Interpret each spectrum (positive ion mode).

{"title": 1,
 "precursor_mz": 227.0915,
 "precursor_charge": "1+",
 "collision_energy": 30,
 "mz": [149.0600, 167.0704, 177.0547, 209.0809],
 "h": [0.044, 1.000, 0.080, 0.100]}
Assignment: Likely formula C11H14O5 ([M+H]+, ion C11H15O5+). Estimated probability 0.96. Retention time: 485 s.
Fragment ions: 209.0809 C11H13O4+ loss of H2O; 177.0547 C10H9O3+ loss of CH6O2; 167.0704 C9H11O3+ loss of C2H4O2; 149.0600 C9H9O2+ loss of C2H6O3

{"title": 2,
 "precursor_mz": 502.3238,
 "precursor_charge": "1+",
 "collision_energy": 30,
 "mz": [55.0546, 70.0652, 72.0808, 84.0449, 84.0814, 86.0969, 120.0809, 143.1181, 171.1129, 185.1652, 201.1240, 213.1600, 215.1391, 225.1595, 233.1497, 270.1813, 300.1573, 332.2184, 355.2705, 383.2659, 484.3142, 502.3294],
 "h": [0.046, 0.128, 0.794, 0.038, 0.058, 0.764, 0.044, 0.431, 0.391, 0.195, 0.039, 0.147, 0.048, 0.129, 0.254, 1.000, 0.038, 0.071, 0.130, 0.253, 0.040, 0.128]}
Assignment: Likely formula C23H43N5O7 ([M+H]+, ion C23H44N5O7+). Estimated probability 0.98. Retention time: 485 s.
Fragment ions: 502.3294 C23H44N5O7+ precursor; 383.2659 C19H35N4O4+ loss of C4H9NO3; 355.2705 C18H35N4O3+ loss of C5H9NO4; 332.2184 C15H30N3O5+ loss of C8H14N2O2; 270.1813 C13H24N3O3+; 233.1497 C10H21N2O4+; 225.1595 C12H21N2O2+; 215.1391 C10H19N2O3+; 213.1600 C11H21N2O2+; 185.1652 C10H21N2O+; 171.1129 C8H15N2O2+; 143.1181 C7H15N2O+; 120.0809 C8H10N+; 86.0969 C5H12N+; 84.0814 C5H10N+; 72.0808 C4H10N+; 70.0652 C4H8N+; 55.0546 C4H7+

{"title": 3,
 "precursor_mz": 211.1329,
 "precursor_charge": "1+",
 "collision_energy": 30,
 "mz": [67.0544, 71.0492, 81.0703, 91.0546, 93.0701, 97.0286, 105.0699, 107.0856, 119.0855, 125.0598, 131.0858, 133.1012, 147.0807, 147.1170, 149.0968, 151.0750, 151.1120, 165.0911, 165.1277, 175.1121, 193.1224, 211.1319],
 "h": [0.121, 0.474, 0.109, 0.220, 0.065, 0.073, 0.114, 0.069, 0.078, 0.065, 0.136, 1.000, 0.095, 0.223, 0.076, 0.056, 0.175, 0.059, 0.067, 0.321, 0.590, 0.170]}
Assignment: Composition C12H19O3+; not identified further. Estimated probability 1.00. Retention time: 485 s.
Fragment ions: 211.1319 C12H19O3+ precursor; 193.1224 C12H17O2+ loss of H2O; 175.1121 C12H15O+ loss of 2 H2O; 165.1277 C11H17O+ loss of CH2O2; 165.0911 C10H13O2+ loss of C2H6O; 151.1120 C10H15O+ loss of C2H4O2; 151.0750 C9H11O2+ loss of C3H8O; 149.0968 C10H13O+ loss of C2H6O2; 147.1170 C11H15+ loss of CH2O2 + H2O; 147.0807 C10H11O+ loss of C2H8O2; 133.1012 C10H13+ loss of C2H6O3; 131.0858 C10H11+ loss of C2H8O3; 125.0598 C7H9O2+ loss of C5H10O; 119.0855 C9H11+ loss of C3H8O3; 107.0856 C8H11+ loss of C4H8O3; 105.0699 C8H9+ loss of C4H10O3; 97.0286 C5H5O2+ loss of C7H14O; 93.0701 C7H9+ loss of C5H10O3; 91.0546 C7H7+ loss of C5H12O3; 81.0703 C6H9+ loss of C6H10O3; 71.0492 C4H7O+ loss of C8H12O2; 67.0544 C5H7+ loss of C7H12O3

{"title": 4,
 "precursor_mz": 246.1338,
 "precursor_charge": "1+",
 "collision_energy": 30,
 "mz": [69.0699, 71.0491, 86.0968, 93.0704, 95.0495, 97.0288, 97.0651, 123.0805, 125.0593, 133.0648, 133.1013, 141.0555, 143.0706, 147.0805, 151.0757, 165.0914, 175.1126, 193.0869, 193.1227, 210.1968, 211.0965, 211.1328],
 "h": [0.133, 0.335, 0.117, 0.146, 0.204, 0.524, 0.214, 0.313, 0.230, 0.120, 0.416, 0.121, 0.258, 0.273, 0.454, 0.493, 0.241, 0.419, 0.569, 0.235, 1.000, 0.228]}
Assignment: Likely formula C11H16O5 ([M+NH4]+, ion C11H20NO5+). Estimated probability 0.99. Retention time: 486 s.
Fragment ions: 211.0965 C11H15O4+ loss of H2O + NH3; 193.0869 C11H13O3+ loss of 2 H2O + NH3; 165.0914 C10H13O2+ loss of CH7NO3; 151.0757 C9H11O2+ loss of C2H9NO3; 147.0805 C10H11O+ loss of CH9NO4; 143.0706 C7H11O3+ loss of C4H9NO2; 141.0555 C7H9O3+ loss of C4H11NO2; 133.1013 C10H13+ loss of CH7NO5; 133.0648 C9H9O+ loss of C2H11NO4; 125.0593 C7H9O2+ loss of C4H11NO3; 123.0805 C8H11O+ loss of C3H9NO4; 97.0651 C6H9O+ loss of C5H11NO4; 97.0288 C5H5O2+ loss of C6H15NO3; 95.0495 C6H7O+ loss of C5H13NO4; 93.0704 C7H9+ loss of C4H11NO5; 71.0491 C4H7O+ loss of C7H13NO4; 69.0699 C5H9+ loss of C6H11NO5

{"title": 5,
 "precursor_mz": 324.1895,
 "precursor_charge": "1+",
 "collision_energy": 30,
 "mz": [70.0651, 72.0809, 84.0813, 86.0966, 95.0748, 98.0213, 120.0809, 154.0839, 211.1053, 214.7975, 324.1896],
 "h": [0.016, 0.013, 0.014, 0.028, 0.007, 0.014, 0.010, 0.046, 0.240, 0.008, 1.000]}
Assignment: Likely formula C14H27N3O4 ([M+Na]+, ion C14H27N3NaO4+). Estimated probability 0.97. Retention time: 486 s.
Fragment ions: 324.1896 C14H27N3NaO4+ precursor; 211.1053 C8H16N2NaO3+ loss of C6H11NO; 154.0839 C6H13NNaO2+ loss of C8H14N2O2; 120.0809 C8H10N+; 98.0213 C2H5NNaO2+; 86.0966 C5H12N+; 84.0813 C5H10N+; 72.0809 C4H10N+; 70.0651 C4H8N+

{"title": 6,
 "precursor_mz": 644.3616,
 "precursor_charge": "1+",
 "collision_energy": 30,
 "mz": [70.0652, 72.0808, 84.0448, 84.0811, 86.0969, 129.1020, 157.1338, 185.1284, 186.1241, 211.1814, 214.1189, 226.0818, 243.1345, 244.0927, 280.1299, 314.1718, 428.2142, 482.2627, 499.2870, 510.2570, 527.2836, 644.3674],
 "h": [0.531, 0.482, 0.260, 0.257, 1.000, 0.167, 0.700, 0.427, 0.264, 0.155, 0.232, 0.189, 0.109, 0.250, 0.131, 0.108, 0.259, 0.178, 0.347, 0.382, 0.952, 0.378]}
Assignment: Likely formula C28H49N7O10 ([M+H]+, ion C28H50N7O10+). Estimated probability 0.99. Retention time: 487 s.
Fragment ions: 644.3674 C28H50N7O10+ precursor; 527.2836 C23H39N6O8+ loss of C5H11NO2; 510.2570 C23H36N5O8+ loss of C5H14N2O2; 499.2870 C22H39N6O7+ loss of C6H11NO3; 428.2142 C18H30N5O7+; 244.0927 C9H14N3O5+; 226.0818 C9H12N3O4+; 214.1189 C9H16N3O3+; 211.1814 C12H23N2O+; 186.1241 C8H16N3O2+; 185.1284 C9H17N2O2+; 157.1338 C8H17N2O+; 129.1020 C6H13N2O+; 86.0969 C5H12N+; 84.0811 C5H10N+; 84.0448 C4H6NO+; 72.0808 C4H10N+; 70.0652 C4H8N+

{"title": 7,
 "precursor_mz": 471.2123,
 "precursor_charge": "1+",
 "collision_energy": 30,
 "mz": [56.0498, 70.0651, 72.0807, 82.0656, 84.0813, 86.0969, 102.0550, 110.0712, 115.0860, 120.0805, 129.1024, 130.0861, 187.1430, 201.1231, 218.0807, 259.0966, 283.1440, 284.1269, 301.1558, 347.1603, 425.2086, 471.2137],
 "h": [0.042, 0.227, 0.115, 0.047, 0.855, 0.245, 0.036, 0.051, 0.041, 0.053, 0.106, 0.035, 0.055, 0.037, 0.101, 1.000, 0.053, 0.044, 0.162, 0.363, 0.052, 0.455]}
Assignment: Level 4: C25H30N2O7 | [M+H]+. Retention time: 487 s.
Fragment ions: 471.2137 C25H31N2O7+ precursor; 425.2086 C24H29N2O5+ loss of CH2O2; 347.1603 C18H23N2O5+ loss of C7H8O2; 301.1558 C17H21N2O3+ loss of C8H10O4; 283.1440 C17H19N2O2+ loss of C8H12O5; 259.0966 C15H15O4+; 218.0807 C12H12NO3+; 129.1024 C6H13N2O+; 120.0805 C8H10N+; 115.0860 C5H11N2O+; 86.0969 C5H12N+; 84.0813 C5H10N+; 82.0656 C5H8N+; 72.0807 C4H10N+; 70.0651 C4H8N+; 56.0498 C3H6N+

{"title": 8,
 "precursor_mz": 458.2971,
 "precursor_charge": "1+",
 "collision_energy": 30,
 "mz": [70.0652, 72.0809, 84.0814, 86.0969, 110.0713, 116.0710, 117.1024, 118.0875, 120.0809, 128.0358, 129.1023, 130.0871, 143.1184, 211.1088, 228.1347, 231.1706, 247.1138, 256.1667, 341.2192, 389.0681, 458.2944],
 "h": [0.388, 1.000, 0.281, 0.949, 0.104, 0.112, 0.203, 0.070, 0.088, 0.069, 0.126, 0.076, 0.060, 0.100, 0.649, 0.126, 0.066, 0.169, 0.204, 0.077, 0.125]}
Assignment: Likely formula C21H39N5O6 ([M+H]+, ion C21H40N5O6+). Estimated probability 0.93. Retention time: 488 s.
Fragment ions: 458.2944 C21H40N5O6+ precursor; 341.2192 C16H29N4O4+ loss of C5H11NO2; 231.1706 C11H23N2O3+; 228.1347 C10H18N3O3+; 211.1088 C10H15N2O3+; 143.1184 C7H15N2O+; 130.0871 C6H12NO2+; 129.1023 C6H13N2O+; 120.0809 C8H10N+; 117.1024 C5H13N2O+; 116.0710 C5H10NO2+; 110.0713 C5H8N3+; 86.0969 C5H12N+; 84.0814 C5H10N+; 72.0809 C4H10N+; 70.0652 C4H8N+

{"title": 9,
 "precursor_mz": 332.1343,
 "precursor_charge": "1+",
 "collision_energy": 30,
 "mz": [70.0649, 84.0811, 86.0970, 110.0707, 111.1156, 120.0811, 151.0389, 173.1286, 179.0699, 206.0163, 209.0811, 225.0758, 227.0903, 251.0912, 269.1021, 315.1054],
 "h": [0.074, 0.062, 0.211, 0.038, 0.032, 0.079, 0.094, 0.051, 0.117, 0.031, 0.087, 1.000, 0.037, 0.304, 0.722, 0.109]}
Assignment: Composition C14H22NO8+; not identified further. Estimated probability 0.96. Retention time: 488 s.
Fragment ions: 269.1021 C13H17O6+ loss of CH5NO2; 251.0912 C13H15O5+ loss of CH7NO3; 225.0758 C11H13O5+ loss of C3H9NO3; 209.0811 C11H13O4+ loss of C3H9NO4; 179.0699 C10H11O3+ loss of C4H11NO5; 151.0389 C8H7O3+ loss of C6H15NO5

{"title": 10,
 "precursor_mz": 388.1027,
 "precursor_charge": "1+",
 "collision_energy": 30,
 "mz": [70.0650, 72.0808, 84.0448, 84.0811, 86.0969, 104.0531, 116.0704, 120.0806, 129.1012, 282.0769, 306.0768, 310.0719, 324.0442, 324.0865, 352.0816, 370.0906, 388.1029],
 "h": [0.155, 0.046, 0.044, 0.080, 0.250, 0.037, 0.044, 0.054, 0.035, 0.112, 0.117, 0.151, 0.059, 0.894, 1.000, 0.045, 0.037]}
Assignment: Likely formula C19H17NO8 ([M+H]+, ion C19H18NO8+). Estimated probability 0.86. Retention time: 488 s.
Fragment ions: 388.1029 C19H18NO8+ precursor; 352.0816 C19H14NO6+ loss of 2 H2O; 324.0865 C18H14NO5+ loss of CH2O2 + H2O; 310.0719 C17H12NO5+ loss of C2H6O3; 306.0768 C18H12NO4+ loss of CH6O4; 282.0769 C16H12NO4+ loss of C3H6O4; 120.0806 C8H10N+; 116.0704 C5H10NO2+; 84.0811 C5H10N+; 84.0448 C4H6NO+; 72.0808 C4H10N+; 70.0650 C4H8N+

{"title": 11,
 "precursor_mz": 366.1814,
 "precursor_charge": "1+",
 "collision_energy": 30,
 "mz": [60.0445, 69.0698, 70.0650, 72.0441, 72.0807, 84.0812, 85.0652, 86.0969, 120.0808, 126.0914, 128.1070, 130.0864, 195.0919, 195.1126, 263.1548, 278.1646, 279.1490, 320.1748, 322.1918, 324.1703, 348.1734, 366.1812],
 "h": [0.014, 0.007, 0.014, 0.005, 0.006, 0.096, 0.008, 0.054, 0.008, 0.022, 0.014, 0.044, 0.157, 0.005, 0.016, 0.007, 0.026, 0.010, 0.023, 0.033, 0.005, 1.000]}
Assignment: Likely formula C21H23N3O3 ([M+H]+, ion C21H24N3O3+). Estimated probability 0.99. Retention time: 488 s.
Fragment ions: 366.1812 C21H24N3O3+ precursor; 324.1703 C19H22N3O2+ loss of C2H2O; 322.1918 C20H24N3O+ loss of CO2; 279.1490 C18H19N2O+ loss of C3H5NO2; 278.1646 C18H20N3+ loss of C3H4O3; 263.1548 C18H19N2+ loss of C3H5NO3; 195.0919 C13H11N2+ loss of C8H13NO3; 130.0864 C6H12NO2+; 128.1070 C7H14NO+; 126.0914 C7H12NO+; 120.0808 C8H10N+; 86.0969 C5H12N+; 85.0652 C5H9O+; 84.0812 C5H10N+; 70.0650 C4H8N+; 69.0698 C5H9+; 60.0445 C2H6NO+

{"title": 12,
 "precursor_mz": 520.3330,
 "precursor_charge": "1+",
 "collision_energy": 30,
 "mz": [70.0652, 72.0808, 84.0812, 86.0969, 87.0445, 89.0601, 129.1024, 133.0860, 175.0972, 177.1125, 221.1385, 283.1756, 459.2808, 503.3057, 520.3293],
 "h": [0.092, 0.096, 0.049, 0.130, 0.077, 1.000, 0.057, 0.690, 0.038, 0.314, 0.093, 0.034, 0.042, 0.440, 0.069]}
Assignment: Composition C22H50NO12+; not identified further. Estimated probability 0.98. Retention time: 490 s.
Fragment ions: 520.3293 C22H50NO12+ precursor; 503.3057 C22H47O12+ loss of NH3; 459.2808 C20H43O11+ loss of C2H7NO; 221.1385 C10H21O5+; 177.1125 C8H17O4+; 133.0860 C6H13O3+; 89.0601 C4H9O2+; 87.0445 C4H7O2+

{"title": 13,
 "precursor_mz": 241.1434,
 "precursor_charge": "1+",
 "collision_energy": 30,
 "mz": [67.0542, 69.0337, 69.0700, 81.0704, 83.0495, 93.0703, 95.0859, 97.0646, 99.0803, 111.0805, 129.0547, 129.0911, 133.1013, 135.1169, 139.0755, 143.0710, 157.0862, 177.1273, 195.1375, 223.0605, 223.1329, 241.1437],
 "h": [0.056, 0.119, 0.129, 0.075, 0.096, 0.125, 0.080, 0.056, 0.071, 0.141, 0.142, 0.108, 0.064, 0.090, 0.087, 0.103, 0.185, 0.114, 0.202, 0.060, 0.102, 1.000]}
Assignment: Likely formula C13H20O4 ([M+H]+, ion C13H21O4+). Estimated probability 0.88. Retention time: 491 s.
Fragment ions: 241.1437 C13H21O4+ precursor; 223.1329 C13H19O3+ loss of H2O; 195.1375 C12H19O2+ loss of CH2O2; 177.1273 C12H17O+ loss of CH2O2 + H2O; 157.0862 C8H13O3+ loss of C5H8O; 143.0710 C7H11O3+ loss of C6H10O; 139.0755 C8H11O2+ loss of C5H10O2; 135.1169 C10H15+ loss of C3H6O4; 133.1013 C10H13+ loss of C3H8O4; 129.0911 C7H13O2+ loss of C6H8O2; 129.0547 C6H9O3+ loss of C7H12O; 111.0805 C7H11O+ loss of C6H10O3; 99.0803 C6H11O+ loss of C7H10O3; 97.0646 C6H9O+ loss of C7H12O3; 95.0859 C7H11+ loss of C6H10O4; 93.0703 C7H9+ loss of C6H12O4; 83.0495 C5H7O+ loss of C8H14O3; 81.0704 C6H9+ loss of C7H12O4; 69.0700 C5H9+ loss of C8H12O4; 69.0337 C4H5O+ loss of C9H16O3; 67.0542 C5H7+ loss of C8H14O4

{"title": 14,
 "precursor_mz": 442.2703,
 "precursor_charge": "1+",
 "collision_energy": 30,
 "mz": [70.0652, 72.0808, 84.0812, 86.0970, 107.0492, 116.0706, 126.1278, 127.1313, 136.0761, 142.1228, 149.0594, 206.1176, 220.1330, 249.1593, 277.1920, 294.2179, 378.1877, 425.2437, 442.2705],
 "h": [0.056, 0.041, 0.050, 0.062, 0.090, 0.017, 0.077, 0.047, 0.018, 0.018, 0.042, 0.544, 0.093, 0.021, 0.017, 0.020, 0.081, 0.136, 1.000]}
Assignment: Composition C25H36N3O4+; not identified further. Estimated probability 0.94. Retention time: 491 s.
Fragment ions: 442.2705 C25H36N3O4+ precursor; 425.2437 C25H33N2O4+ loss of NH3; 220.1330 C13H18NO2+; 206.1176 C12H16NO2+; 149.0594 C9H9O2+; 126.1278 C8H16N+; 107.0492 C7H7O+; 86.0970 C5H12N+; 84.0812 C5H10N+; 72.0808 C4H10N+; 70.0652 C4H8N+
Structure candidates for C25H35N3O4 [M+H]+, most likely first: NCCCCN(CCCNC(=O)CCc1ccc(O)cc1)C(=O)CCc1ccc(O)cc1 (in silico) 0.04; NCCCN(CCCCNC(=O)CCc1ccc(O)cc1)C(=O)CCc1ccc(O)cc1 (in silico) 0.04; O=C(CCc1ccc(O)cc1)NCCCCNCCCNC(=O)CCc1ccc(O)cc1 (in silico) 0.03; something else 0.89

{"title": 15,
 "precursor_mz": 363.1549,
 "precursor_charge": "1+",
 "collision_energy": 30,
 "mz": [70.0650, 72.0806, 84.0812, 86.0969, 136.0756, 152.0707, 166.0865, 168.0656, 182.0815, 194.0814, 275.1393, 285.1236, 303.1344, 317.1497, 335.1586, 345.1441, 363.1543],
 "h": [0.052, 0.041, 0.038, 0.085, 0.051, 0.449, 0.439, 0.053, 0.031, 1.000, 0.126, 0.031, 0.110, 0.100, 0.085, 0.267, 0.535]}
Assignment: Likely formula C18H22N2O6 ([M+H]+, ion C18H23N2O6+). Estimated probability 0.79. Retention time: 492 s.
Fragment ions: 363.1543 C18H23N2O6+ precursor; 345.1441 C18H21N2O5+ loss of H2O; 317.1497 C17H21N2O4+ loss of CH2O2; 303.1344 C16H19N2O4+ loss of C2H4O2; 275.1393 C15H19N2O3+ loss of C3H4O3; 194.0814 C10H12NO3+ loss of C8H11NO3; 168.0656 C8H10NO3+ loss of C10H13NO3; 166.0865 C9H12NO2+ loss of C9H11NO4; 152.0707 C8H10NO2+; 136.0756 C8H10NO+; 86.0969 C5H12N+; 72.0806 C4H10N+; 70.0650 C4H8N+

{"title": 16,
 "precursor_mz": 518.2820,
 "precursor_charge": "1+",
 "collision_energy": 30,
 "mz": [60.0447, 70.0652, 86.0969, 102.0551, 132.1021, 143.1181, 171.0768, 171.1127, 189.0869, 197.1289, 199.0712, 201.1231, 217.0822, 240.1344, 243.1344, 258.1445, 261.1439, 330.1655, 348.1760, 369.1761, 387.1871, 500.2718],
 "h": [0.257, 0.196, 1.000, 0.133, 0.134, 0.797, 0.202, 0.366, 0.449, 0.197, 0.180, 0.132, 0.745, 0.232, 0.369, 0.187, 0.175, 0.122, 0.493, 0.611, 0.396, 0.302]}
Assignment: Likely formula C22H39N5O9 ([M+H]+, ion C22H40N5O9+). Estimated probability 0.99. Retention time: 492 s.
Fragment ions: 500.2718 C22H38N5O8+ loss of H2O; 387.1871 C16H27N4O7+ loss of C6H13NO2; 369.1761 C16H25N4O6+ loss of C6H15NO3; 348.1760 C14H26N3O7+ loss of C8H14N2O2; 330.1655 C14H24N3O6+ loss of C8H16N2O3; 261.1439 C11H21N2O5+; 258.1445 C11H20N3O4+; 243.1344 C11H19N2O4+; 240.1344 C11H18N3O3+; 217.0822 C8H13N2O5+; 201.1231 C9H17N2O3+; 199.0712 C8H11N2O4+; 197.1289 C10H17N2O2+; 189.0869 C7H13N2O4+; 171.1127 C8H15N2O2+; 171.0768 C7H11N2O3+; 143.1181 C7H15N2O+; 132.1021 C6H14NO2+; 102.0551 C4H8NO2+; 86.0969 C5H12N+; 70.0652 C4H8N+; 60.0447 C2H6NO+

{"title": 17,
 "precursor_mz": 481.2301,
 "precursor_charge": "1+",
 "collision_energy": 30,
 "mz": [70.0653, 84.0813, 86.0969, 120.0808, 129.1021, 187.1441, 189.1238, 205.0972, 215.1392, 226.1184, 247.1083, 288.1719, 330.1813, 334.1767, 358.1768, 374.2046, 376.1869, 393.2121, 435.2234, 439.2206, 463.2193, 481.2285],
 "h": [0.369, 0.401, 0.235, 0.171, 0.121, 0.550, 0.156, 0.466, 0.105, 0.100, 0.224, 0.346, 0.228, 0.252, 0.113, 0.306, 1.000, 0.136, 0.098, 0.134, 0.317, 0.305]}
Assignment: Likely formula C22H32N4O8 ([M+H]+, ion C22H33N4O8+). Estimated probability 0.93. Retention time: 492 s.
Fragment ions: 481.2285 C22H33N4O8+ precursor; 463.2193 C22H31N4O7+ loss of H2O; 435.2234 C21H31N4O6+ loss of CH2O2; 376.1869 C19H26N3O5+ loss of C3H7NO3; 374.2046 C17H30N2O7+•; 358.1768 C19H24N3O4+ loss of C3H9NO4; 334.1767 C17H24N3O4+ loss of C5H9NO4; 330.1813 C18H24N3O3+ loss of C4H9NO5; 288.1719 C18H24O3+•; 247.1083 C13H15N2O3+; 226.1184 C10H16N3O3+; 215.1392 C10H19N2O3+; 205.0972 C11H13N2O2+; 189.1238 C8H17N2O3+; 187.1441 C9H19N2O2+; 129.1021 C6H13N2O+; 120.0808 C8H10N+; 86.0969 C5H12N+; 84.0813 C5H10N+; 70.0653 C4H8N+

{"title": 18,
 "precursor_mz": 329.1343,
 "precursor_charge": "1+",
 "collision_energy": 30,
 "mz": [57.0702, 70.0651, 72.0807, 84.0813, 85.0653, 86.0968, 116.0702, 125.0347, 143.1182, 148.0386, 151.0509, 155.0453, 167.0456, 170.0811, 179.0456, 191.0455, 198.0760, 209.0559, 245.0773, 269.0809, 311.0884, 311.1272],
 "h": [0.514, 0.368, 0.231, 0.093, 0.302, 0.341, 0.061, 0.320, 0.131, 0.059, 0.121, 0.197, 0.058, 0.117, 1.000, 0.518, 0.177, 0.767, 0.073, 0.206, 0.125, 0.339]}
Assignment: Likely formula C14H20N2O7 ([M+H]+, ion C14H21N2O7+). Estimated probability 0.96. Retention time: 492 s.
Fragment ions: 245.0773 C9H13N2O6+ loss of C5H8O; 209.0559 C9H9N2O4+ loss of C5H12O3; 198.0760 C9H12NO4+ loss of C5H9NO3; 179.0456 C8H7N2O3+ loss of C6H14O4; 170.0811 C8H12NO3+ loss of C6H9NO4; 167.0456 C7H7N2O3+ loss of C7H14O4; 155.0453 C6H7N2O3+ loss of C8H14O4; 151.0509 C7H7N2O2+ loss of C7H14O5; 148.0386 C8H6NO2+ loss of C6H15NO5; 143.1182 C7H15N2O+ loss of C7H6O6; 125.0347 C5H5N2O2+; 116.0702 C5H10NO2+; 86.0968 C5H12N+; 85.0653 C5H9O+; 84.0813 C5H10N+; 72.0807 C4H10N+; 70.0651 C4H8N+; 57.0702 C4H9+

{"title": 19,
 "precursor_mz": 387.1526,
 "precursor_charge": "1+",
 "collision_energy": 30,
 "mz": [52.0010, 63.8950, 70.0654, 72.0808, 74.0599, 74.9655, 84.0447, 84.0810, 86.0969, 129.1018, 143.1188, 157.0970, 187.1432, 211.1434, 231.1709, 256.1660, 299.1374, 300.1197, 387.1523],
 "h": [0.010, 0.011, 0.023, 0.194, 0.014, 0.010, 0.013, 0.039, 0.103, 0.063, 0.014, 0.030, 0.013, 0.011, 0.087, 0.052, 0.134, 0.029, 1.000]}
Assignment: Likely formula C18H24N2O6 ([M+Na]+, ion C18H24N2NaO6+). This ion alone may not settle the call. Estimated probability 0.91. Retention time: 493 s.
Fragment ions: 387.1523 C18H24N2NaO6+ precursor; 299.1374 C15H20N2NaO3+ loss of C3H4O3; 211.1434 C11H19N2O2+ loss of C7H5NaO4; 157.0970 C7H13N2O2+; 143.1188 C7H15N2O+; 129.1018 C6H13N2O+; 86.0969 C5H12N+; 84.0810 C5H10N+; 84.0447 C4H6NO+; 74.0599 C3H8NO+; 72.0808 C4H10N+; 70.0654 C4H8N+

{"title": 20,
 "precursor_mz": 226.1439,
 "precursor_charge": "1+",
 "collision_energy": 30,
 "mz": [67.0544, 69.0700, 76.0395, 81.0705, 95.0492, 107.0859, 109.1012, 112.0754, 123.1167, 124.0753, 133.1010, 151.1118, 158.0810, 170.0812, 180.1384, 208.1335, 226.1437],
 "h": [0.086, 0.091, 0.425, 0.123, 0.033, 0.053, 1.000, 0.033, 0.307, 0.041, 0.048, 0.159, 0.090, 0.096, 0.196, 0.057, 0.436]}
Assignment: Composition C12H20NO3+; not identified further. Estimated probability 1.00. Retention time: 493 s.
Fragment ions: 226.1437 C12H20NO3+ precursor; 208.1335 C12H18NO2+ loss of H2O; 180.1384 C11H18NO+ loss of CH2O2; 170.0812 C8H12NO3+ loss of C4H8; 158.0810 C7H12NO3+ loss of C5H8; 151.1118 C10H15O+ loss of C2H5NO2; 133.1010 C10H13+ loss of C2H7NO3; 124.0753 C7H10NO+ loss of C5H10O2; 123.1167 C9H15+ loss of C3H5NO3; 109.1012 C8H13+ loss of C4H7NO3; 107.0859 C8H11+ loss of C4H9NO3; 81.0705 C6H9+ loss of C6H11NO3; 76.0395 C2H6NO2+ loss of C10H14O; 69.0700 C5H9+ loss of C7H11NO3; 67.0544 C5H7+ loss of C7H13NO3

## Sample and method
Mass spectrometer: Thermo Q Exactive Orbitrap
Study design: Mouse intestinal contents were profiled by untargeted metabolomics to see how enterotoxigenic Bacteroides fragilis and its toxin BFT change the gut metabolome.
Sample: run type: pooled QC; material: Feces; chromatography: Reversed phase; Thermo Hypersil GOLD aQ (100 x 2.1mm,1.9um)
Data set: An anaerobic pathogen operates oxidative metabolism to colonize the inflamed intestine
